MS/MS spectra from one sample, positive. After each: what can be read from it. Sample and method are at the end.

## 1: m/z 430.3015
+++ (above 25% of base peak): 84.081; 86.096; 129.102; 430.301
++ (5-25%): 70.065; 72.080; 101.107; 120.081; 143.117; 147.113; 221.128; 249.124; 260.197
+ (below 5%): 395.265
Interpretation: Ion C20H40N5O5+, likely [M+H]+ of C20H39N5O5; structure open. Retention 222 s.
Peaks:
  430.301: precursor
  395.265: C20H35N4O4+
  260.197: C12H26N3O3+
  221.128: C12H17N2O2+
  147.113: C6H15N2O2+
  143.117: C7H15N2O+
  129.102: C6H13N2O+
  120.081: C8H10N+
  101.107: C5H13N2+
  86.096: C5H12N+
  84.081: C5H10N+
  72.080: C4H10N+
  70.065: C4H8N+

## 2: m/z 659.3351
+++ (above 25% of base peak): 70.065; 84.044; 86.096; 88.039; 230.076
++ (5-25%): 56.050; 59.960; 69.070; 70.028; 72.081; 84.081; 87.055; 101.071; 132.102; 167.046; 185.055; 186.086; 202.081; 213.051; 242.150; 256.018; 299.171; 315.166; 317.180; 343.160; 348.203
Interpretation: The ion is C27H47N8O11+. Class: Polypeptides. Retention 227 s.
Peaks:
  348.203: C17H26N5O3+
  317.180: C13H25N4O5+
  242.150: C11H20N3O3+
  230.076: C8H12N3O5+
  185.055: C7H9N2O4+
  167.046: C7H7N2O3+
  132.102: C6H14NO2+
  101.071: C4H9N2O+
  88.039: C3H6NO2+
  87.055: C3H7N2O+
  86.096: C5H12N+
  84.081: C5H10N+
  84.044: C4H6NO+
  72.081: C4H10N+
  70.065: C4H8N+
  70.028: C3H4NO+
  69.070: C5H9+
  56.050: C3H6N+

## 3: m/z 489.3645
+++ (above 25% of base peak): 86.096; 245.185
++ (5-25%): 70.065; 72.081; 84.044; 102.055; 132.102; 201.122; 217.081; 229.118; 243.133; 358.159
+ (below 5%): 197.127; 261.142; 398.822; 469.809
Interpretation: The ion is C24H49N4O6+. Class: Carboxylic acids and derivatives. Retention 229 s.
Chance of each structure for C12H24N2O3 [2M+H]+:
  0.28 Leucylleucine, CC(C)CC(N)C(=O)NC(CC(C)C)C(=O)O
  0.10 H-Leu-Ile-OH, CCC(C)C(NC(=O)C(N)CC(C)C)C(=O)O
  0.09 H-Ile-Leu-OH, CCC(C)C(N)C(=O)NC(CC(C)C)C(=O)O
  0.06 Isoleucylisoleucine, CCC(C)C(N)C(=O)NC(C(=O)O)C(C)CC
  0.47 none of these
Peaks:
  245.185: C12H25N2O3+
  243.133: C11H19N2O4+
  229.118: C10H17N2O4+
  217.081: C8H13N2O5+
  201.122: C9H17N2O3+
  197.127: C10H17N2O2+
  132.102: C6H14NO2+
  102.055: C4H8NO2+
  86.096: C5H12N+
  84.044: C4H6NO+
  72.081: C4H10N+
  70.065: C4H8N+

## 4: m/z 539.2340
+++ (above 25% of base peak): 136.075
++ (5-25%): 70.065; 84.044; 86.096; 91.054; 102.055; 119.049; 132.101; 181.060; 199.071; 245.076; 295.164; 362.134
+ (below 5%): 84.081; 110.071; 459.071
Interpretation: Ion C24H35N4O10+, likely [M+H]+ of C24H34N4O10; structure open. Class: Polypeptides. Retention 229 s.
Peaks:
  362.134: C17H20N3O6+
  295.164: C15H23N2O4+
  245.076: C9H13N2O6+
  199.071: C8H11N2O4+
  181.060: C8H9N2O3+
  136.075: C8H10NO+
  132.101: C6H14NO2+
  119.049: C8H7O+
  110.071: C5H8N3+
  102.055: C4H8NO2+
  91.054: C7H7+
  86.096: C5H12N+
  84.081: C5H10N+
  84.044: C4H6NO+
  70.065: C4H8N+

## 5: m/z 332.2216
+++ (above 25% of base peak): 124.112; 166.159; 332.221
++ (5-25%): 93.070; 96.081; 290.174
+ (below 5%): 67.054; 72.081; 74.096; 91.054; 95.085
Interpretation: Ion C20H30NO3+, likely [M]+ of C20H30NO3; structure open. Class: Tropane alkaloids. Retention 236 s.
Peaks:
  332.221: precursor
  290.174: C17H24NO3+
  166.159: C11H20N+
  124.112: C8H14N+
  96.081: C6H10N+
  95.085: C7H11+
  93.070: C7H9+
  91.054: C7H7+
  74.096: C4H12N+
  72.081: C4H10N+
  67.054: C5H7+

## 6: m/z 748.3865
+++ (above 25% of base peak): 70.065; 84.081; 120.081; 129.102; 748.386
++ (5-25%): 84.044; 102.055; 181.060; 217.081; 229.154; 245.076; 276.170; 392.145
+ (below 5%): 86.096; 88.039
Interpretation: The ion is C35H54N7O11+. Class: Polypeptides. Retention 237 s.
Peaks:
  748.386: precursor
  276.170: C15H22N3O2+
  245.076: C9H13N2O6+
  229.154: C11H21N2O3+
  217.081: C8H13N2O5+
  181.060: C8H9N2O3+
  129.102: C6H13N2O+
  120.081: C8H10N+
  102.055: C4H8NO2+
  88.039: C3H6NO2+
  86.096: C5H12N+
  84.081: C5H10N+
  84.044: C4H6NO+
  70.065: C4H8N+

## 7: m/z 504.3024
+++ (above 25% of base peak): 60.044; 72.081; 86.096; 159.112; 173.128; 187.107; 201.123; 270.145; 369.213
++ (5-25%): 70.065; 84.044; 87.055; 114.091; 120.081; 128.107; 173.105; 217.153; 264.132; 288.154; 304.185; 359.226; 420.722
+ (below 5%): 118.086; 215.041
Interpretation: Ion C22H42N5O8+, likely [M+H]+ of C22H41N5O8; structure open. Retention 238 s.
Peaks:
  369.213: C17H29N4O5+
  304.185: C13H26N3O5+
  288.154: C12H22N3O5+
  270.145: C12H20N3O4+
  215.041: C6H7N4O5+
  201.123: C9H17N2O3+
  187.107: C8H15N2O3+
  173.128: C8H17N2O2+
  159.112: C7H15N2O2+
  128.107: C7H14NO+
  120.081: C8H10N+
  118.086: C5H12NO2+
  114.091: C6H12NO+
  87.055: C3H7N2O+
  86.096: C5H12N+
  84.044: C4H6NO+
  72.081: C4H10N+
  70.065: C4H8N+
  60.044: C2H6NO+

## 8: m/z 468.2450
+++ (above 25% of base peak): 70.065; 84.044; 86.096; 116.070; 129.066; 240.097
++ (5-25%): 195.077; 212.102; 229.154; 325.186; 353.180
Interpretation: Ion C21H34N5O7+, likely [M+H]+ of C21H33N5O7; structure open. Class: Polypeptides. Retention 240 s.
Chance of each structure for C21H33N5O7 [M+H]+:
  0.19 CCC(C)C(NC(=O)C(CCC(N)=O)NC(=O)C1CCC(=O)N1)C(=O)N1CCCC1C(=O)O (in silico)
  0.81 none of these
Peaks:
  353.180: C16H25N4O5+
  325.186: C15H25N4O4+
  240.097: C10H14N3O4+
  229.154: C11H21N2O3+
  212.102: C9H14N3O3+
  195.077: C9H11N2O3+
  129.066: C5H9N2O2+
  116.070: C5H10NO2+
  86.096: C5H12N+
  84.044: C4H6NO+
  70.065: C4H8N+

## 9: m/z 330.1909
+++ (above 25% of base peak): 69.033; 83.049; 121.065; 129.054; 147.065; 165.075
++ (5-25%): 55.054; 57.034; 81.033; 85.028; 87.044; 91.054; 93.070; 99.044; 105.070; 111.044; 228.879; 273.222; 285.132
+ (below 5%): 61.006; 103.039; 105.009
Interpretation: The ion is C16H28NO6+. Retention 248 s.
Chance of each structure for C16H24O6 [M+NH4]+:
  0.14 CCC1(c2ccc(C)cc2)OC(C(O)CO)C(C(O)CO)O1
  0.03 CC(C)c1ccc(C2OC(CO)C(O)C(C(O)CO)O2)cc1
  0.83 none of these
Peaks:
  285.132: C14H21O6+
  165.075: C6H13O5+
  147.065: C6H11O4+
  129.054: C6H9O3+
  121.065: C8H9O+
  111.044: C6H7O2+
  105.070: C8H9+
  103.039: C4H7O3+
  99.044: C5H7O2+
  93.070: C7H9+
  91.054: C7H7+
  87.044: C4H7O2+
  85.028: C4H5O2+
  83.049: C5H7O+
  81.033: C5H5O+
  69.033: C4H5O+
  57.034: C3H5O+
  55.054: C4H7+

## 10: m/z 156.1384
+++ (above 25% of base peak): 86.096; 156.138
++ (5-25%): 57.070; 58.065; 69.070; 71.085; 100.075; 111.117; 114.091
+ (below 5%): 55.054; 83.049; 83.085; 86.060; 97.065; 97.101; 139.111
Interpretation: The ion is C9H18NO+. Retention 248 s.
Peaks:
  156.138: precursor
  139.111: C9H15O+
  114.091: C6H12NO+
  111.117: C8H15+
  100.075: C5H10NO+
  97.101: C7H13+
  97.065: C6H9O+
  86.096: C5H12N+
  86.060: C4H8NO+
  83.085: C6H11+
  83.049: C5H7O+
  71.085: C5H11+
  69.070: C5H9+
  58.065: C3H8N+
  57.070: C4H9+
  55.054: C4H7+

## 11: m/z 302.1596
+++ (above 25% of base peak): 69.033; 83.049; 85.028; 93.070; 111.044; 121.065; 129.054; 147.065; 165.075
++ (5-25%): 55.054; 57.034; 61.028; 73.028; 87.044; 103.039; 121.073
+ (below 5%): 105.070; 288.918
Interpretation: Ion C14H24NO6+, likely [M+NH4]+ of C14H20O6; structure open. Retention 249 s.
Chance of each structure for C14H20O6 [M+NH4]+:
  0.17 Cc1ccc(C2OC(CO)C(O)C(C(O)CO)O2)cc1
  0.12 Cc1ccc(C2OCC(O)C(C(O)C(O)CO)O2)cc1
  0.71 none of these
Peaks:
  165.075: C6H13O5+
  147.065: C6H11O4+
  129.054: C6H9O3+
  121.065: C8H9O+
  111.044: C6H7O2+
  105.070: C8H9+
  103.039: C4H7O3+
  93.070: C7H9+
  87.044: C4H7O2+
  85.028: C4H5O2+
  83.049: C5H7O+
  73.028: C3H5O2+
  69.033: C4H5O+
  61.028: C2H5O2+
  57.034: C3H5O+
  55.054: C4H7+

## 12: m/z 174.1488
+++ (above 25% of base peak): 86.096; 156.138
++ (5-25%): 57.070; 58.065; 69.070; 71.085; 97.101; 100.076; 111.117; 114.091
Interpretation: Ion C9H20NO2+, likely [M+H]+ of C9H19NO2; structure open. Retention 249 s.
Peaks:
  156.138: C9H18NO+
  114.091: C6H12NO+
  111.117: C8H15+
  100.076: C5H10NO+
  97.101: C7H13+
  86.096: C5H12N+
  71.085: C5H11+
  69.070: C5H9+
  58.065: C3H8N+
  57.070: C4H9+

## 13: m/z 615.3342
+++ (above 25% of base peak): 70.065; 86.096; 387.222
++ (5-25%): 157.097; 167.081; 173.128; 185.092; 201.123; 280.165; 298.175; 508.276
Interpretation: Ion C27H47N6O10+, likely [M+H]+ of C27H46N6O10; structure open. Class: Polypeptides. Retention 251 s.
Peaks:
  508.276: C24H38N5O7+
  298.175: C14H24N3O4+
  280.165: C14H22N3O3+
  201.123: C9H17N2O3+
  185.092: C8H13N2O3+
  173.128: C8H17N2O2+
  167.081: C8H11N2O2+
  157.097: C7H13N2O2+
  86.096: C5H12N+
  70.065: C4H8N+

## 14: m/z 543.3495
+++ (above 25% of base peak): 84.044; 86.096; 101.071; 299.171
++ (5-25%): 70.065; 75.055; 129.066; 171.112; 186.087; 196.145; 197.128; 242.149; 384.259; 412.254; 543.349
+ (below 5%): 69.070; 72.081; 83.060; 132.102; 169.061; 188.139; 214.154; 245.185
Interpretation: Ion C25H47N6O7+, likely [M+H]+ of C25H46N6O7; structure open. Class: Carboxylic acids and derivatives. Retention 251 s.
Peaks:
  543.349: precursor
  412.254: C19H34N5O5+
  384.259: C18H34N5O4+
  299.171: C13H23N4O4+
  245.185: C12H25N2O3+
  242.149: C11H20N3O3+
  214.154: C10H20N3O2+
  197.128: C10H17N2O2+
  196.145: C10H18N3O+
  188.139: C8H18N3O2+
  186.087: C7H12N3O3+
  171.112: C8H15N2O2+
  169.061: C7H9N2O3+
  132.102: C6H14NO2+
  129.066: C5H9N2O2+
  101.071: C4H9N2O+
  86.096: C5H12N+
  84.044: C4H6NO+
  83.060: C4H7N2+
  75.055: C2H7N2O+
  72.081: C4H10N+
  70.065: C4H8N+
  69.070: C5H9+

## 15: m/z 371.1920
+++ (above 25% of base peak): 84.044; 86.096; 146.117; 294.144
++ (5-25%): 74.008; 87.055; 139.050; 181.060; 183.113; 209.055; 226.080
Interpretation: Ion C16H27N4O6+, likely [M+H]+ of C16H26N4O6; structure open. Retention 252 s.
Peaks:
  294.144: C14H20N3O4+
  209.055: C9H9N2O4+
  183.113: C9H15N2O2+
  181.060: C8H9N2O3+
  146.117: C7H16NO2+
  139.050: C6H7N2O2+
  87.055: C3H7N2O+
  86.096: C5H12N+
  84.044: C4H6NO+

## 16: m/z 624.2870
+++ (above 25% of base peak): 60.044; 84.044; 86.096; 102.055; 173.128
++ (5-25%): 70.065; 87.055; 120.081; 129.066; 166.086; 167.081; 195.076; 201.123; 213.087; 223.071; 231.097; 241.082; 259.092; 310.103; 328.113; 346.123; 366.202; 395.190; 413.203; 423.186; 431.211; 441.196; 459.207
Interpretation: Ion C28H42N5O11+, likely [M+H]+ of C28H41N5O11; structure open. Class: Polypeptides. Retention 256 s.
Chance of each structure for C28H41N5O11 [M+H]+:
  0.10 CC(C)CC(NC(=O)C(CO)NC(=O)C(CCC(=O)O)NC(=O)C(N)CCC(=O)O)C(=O)NC(Cc1ccccc1)C(=O)O (in silico)
  0.90 none of these
Peaks:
  459.207: C19H31N4O9+
  441.196: C19H29N4O8+
  431.211: C18H31N4O8+
  413.203: C18H29N4O7+
  366.202: C18H28N3O5+
  346.123: C13H20N3O8+
  310.103: C13H16N3O6+
  259.092: C10H15N2O6+
  241.082: C10H13N2O5+
  231.097: C9H15N2O5+
  223.071: C10H11N2O4+
  213.087: C9H13N2O4+
  201.123: C9H17N2O3+
  195.076: C9H11N2O3+
  173.128: C8H17N2O2+
  167.081: C8H11N2O2+
  166.086: C9H12NO2+
  129.066: C5H9N2O2+
  120.081: C8H10N+
  102.055: C4H8NO2+
  87.055: C3H7N2O+
  86.096: C5H12N+
  84.044: C4H6NO+
  70.065: C4H8N+
  60.044: C2H6NO+

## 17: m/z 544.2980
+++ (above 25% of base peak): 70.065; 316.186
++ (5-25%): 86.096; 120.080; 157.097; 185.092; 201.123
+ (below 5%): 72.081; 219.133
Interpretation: Ion C24H42N5O9+, likely [M+H]+ of C24H41N5O9; structure open. Retention 258 s.
Peaks:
  316.186: C14H26N3O5+
  219.133: C9H19N2O4+
  201.123: C9H17N2O3+
  185.092: C8H13N2O3+
  157.097: C7H13N2O2+
  120.080: C8H10N+
  86.096: C5H12N+
  72.081: C4H10N+
  70.065: C4H8N+

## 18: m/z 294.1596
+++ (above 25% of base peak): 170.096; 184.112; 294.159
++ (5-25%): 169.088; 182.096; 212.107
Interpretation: Putatively ondansetron (C18H19N3O, [M+H]+): Cc1nccn1CC1CCc2c(c3ccccc3n2C)C1=O. Compound class: Organoheterocyclic compounds / Indoles and derivatives. Retention 260 s.
Peaks:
  294.159: precursor
  212.107: C14H14NO+ from *CC1CCc2c(c3ccccc3n2C)C1=O
  184.112: C13H14N+
  182.096: C13H12N+
  170.096: C12H12N+

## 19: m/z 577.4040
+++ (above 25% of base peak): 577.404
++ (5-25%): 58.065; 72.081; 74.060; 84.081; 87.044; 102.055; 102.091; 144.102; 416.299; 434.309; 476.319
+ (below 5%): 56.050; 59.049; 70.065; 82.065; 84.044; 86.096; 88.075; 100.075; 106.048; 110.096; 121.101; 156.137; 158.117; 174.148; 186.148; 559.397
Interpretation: Ion C29H57N2O9+, likely [M+H]+ of C29H56N2O9; structure open. Class: Organooxygen compounds. Retention 261 s.
Chance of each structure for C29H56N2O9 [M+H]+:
  0.16 CCC1OC(=O)C(C)C(O)C(C)C(OC2OC(C)CC(NC)C2O)C(C)(O)CC(C)CN(C)C(C)C(O)C1(C)O
  0.05 CCC1OC(=O)C(C)C(OC2CC(NC)C(O)C(C)O2)C(C)C(O)C(C)(O)CC(C)CN(C)C(C)C(O)C1(C)O
  0.79 none of these
Peaks:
  577.404: precursor
  559.397: C29H55N2O8+
  476.319: C24H46NO8+
  434.309: C22H44NO7+
  416.299: C22H42NO6+
  186.148: C10H20NO2+
  174.148: C9H20NO2+
  158.117: C8H16NO2+
  156.137: C9H18NO+
  144.102: C7H14NO2+
  121.101: C9H13+
  110.096: C7H12N+
  102.091: C5H12NO+
  102.055: C4H8NO2+
  100.075: C5H10NO+
  88.075: C4H10NO+
  87.044: C4H7O2+
  86.096: C5H12N+
  84.081: C5H10N+
  84.044: C4H6NO+
  82.065: C5H8N+
  74.060: C3H8NO+
  72.081: C4H10N+
  70.065: C4H8N+
  59.049: C3H7O+
  58.065: C3H8N+
  56.050: C3H6N+

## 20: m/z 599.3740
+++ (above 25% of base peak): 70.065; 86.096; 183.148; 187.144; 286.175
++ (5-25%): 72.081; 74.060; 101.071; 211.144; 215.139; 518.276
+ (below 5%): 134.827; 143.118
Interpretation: Ion C28H51N6O8+, likely [M+H]+ of C28H50N6O8; structure open. Class: Polypeptides. Retention 262 s.
Peaks:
  286.175: C13H24N3O4+
  215.139: C10H19N2O3+
  211.144: C11H19N2O2+
  187.144: C9H19N2O2+
  183.148: C10H19N2O+
  143.118: C7H15N2O+
  101.071: C4H9N2O+
  86.096: C5H12N+
  74.060: C3H8NO+
  72.081: C4H10N+
  70.065: C4H8N+

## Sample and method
Source: Homo sapiens
MS platform: Q Exactive
Run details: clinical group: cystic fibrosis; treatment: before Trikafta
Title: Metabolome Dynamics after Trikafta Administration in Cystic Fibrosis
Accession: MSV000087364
